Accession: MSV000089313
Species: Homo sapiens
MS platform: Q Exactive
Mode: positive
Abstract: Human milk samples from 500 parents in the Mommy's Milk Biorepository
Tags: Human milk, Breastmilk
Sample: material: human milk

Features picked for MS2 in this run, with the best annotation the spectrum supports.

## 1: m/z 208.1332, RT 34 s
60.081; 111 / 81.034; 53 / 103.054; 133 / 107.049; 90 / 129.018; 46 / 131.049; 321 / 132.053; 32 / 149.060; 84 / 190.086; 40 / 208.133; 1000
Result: Ion formula C12H18NO2+; adduct and structure open.
Peaks: m/z 60.081 C3H10N+ (loss of C9H8O2) | m/z 81.034 C5H5O+ (loss of C7H13NO) | m/z 103.054 C8H7+ (loss of C4H11NO2) | m/z 107.049 C7H7O+ (loss of C5H11NO) | m/z 131.049 C9H7O+ (loss of C3H11NO) | m/z 149.060 C9H9O2+ (loss of C3H9N) | m/z 208.133 C12H18NO2+ precursor
Chance of each structure for C12H17NO2 [M+H]+: Phenylalanine betaine, C[N+](C)(C)C(Cc1ccccc1)C(=O)[O-] 0.19 | none of these 0.81

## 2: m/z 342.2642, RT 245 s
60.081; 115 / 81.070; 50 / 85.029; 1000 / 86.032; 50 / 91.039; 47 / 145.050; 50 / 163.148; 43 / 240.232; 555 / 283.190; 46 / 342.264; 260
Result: acylcarnitine; CAR 12:1; C19H35NO4; [M+H]+.
Peaks: m/z 60.081 C3H10N+ | m/z 81.070 C6H9+ | m/z 85.029 C4H5O2+ | m/z 91.039 C3H7O3+ | m/z 145.050 C6H9O4+ (loss of C13H27N) | m/z 163.148 C12H19+ (loss of C7H17NO4) | m/z 240.232 C15H30NO+ (loss of C4H6O3) | m/z 283.190 C16H27O4+ (loss of C3H9N) | m/z 342.264 C19H36NO4+ precursor

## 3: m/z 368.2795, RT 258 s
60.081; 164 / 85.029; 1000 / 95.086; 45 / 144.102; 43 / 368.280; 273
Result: Ion formula C21H38NO4+; adduct and structure open.
Peaks: m/z 60.081 C3H10N+ | m/z 85.029 C4H5O2+ | m/z 95.086 C7H11+ | m/z 144.102 C7H14NO2+ | m/z 368.280 C21H38NO4+ precursor

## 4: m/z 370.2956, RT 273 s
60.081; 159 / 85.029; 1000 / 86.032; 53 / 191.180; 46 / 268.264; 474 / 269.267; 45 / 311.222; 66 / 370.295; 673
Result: [M+H]+ of CAR 14:1, C21H39NO4 (rule-based lipid annotation).
Peaks: m/z 60.081 C3H10N+ | m/z 85.029 C4H5O2+ | m/z 191.180 C14H23+ (loss of C7H17NO4) | m/z 268.264 C17H34NO+ (loss of C4H6O3) | m/z 311.222 C18H31O4+ (loss of C3H9N) | m/z 370.295 C21H40NO4+ precursor

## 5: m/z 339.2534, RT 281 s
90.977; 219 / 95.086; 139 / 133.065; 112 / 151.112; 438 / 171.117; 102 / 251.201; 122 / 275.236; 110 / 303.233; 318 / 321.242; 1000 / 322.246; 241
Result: Ion formula C20H35O4+; adduct and structure open.
Peaks: m/z 95.086 C7H11+ | m/z 133.065 C9H9O+ | m/z 151.112 C10H15O+ (loss of C10H20O3) | m/z 171.117 C13H15+ (loss of C7H20O4) | m/z 251.201 C16H27O2+ (loss of C4H8O2) | m/z 275.236 C19H31O+ (loss of CH2O2 + H2O) | m/z 303.233 C20H31O2+ (loss of 2 H2O) | m/z 321.242 C20H33O3+ (loss of H2O)

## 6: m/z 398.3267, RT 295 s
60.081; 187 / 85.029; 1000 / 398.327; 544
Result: Level 3: CAR 16:1 | C23H43NO4 | [M+H]+.
Peaks: m/z 60.081 C3H10N+ | m/z 85.029 C4H5O2+ | m/z 398.327 C23H44NO4+ precursor

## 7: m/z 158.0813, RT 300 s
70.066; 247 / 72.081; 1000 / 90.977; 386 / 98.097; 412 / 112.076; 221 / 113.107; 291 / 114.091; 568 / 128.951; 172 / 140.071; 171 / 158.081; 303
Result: Best ion formula, uncertain: C7H12NO3+.
Peaks: m/z 70.066 C4H8N+ (loss of C3H4O3) | m/z 72.081 C4H10N+ (loss of C3H2O3) | m/z 112.076 C6H10NO+ (loss of CH2O2) | m/z 114.091 C6H12NO+ (loss of CO2) | m/z 140.071 C7H10NO2+ (loss of H2O) | m/z 158.081 C7H12NO3+ precursor

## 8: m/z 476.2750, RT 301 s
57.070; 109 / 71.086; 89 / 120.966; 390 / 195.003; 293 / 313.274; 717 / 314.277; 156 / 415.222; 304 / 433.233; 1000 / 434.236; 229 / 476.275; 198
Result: C21H44NO7P, seen as [M+Na]+: LPE 16:0.
Peaks: m/z 57.070 C4H9+ | m/z 71.086 C5H11+ | m/z 195.003 C3H9NaO6P+ | m/z 313.274 C19H37O3+ (loss of C2H7NNaO4P) | m/z 415.222 C19H37NaO6P+ (loss of C2H7NO) | m/z 433.233 C19H39NaO7P+ (loss of C2H5N) | m/z 476.275 C21H44NNaO7P+ precursor
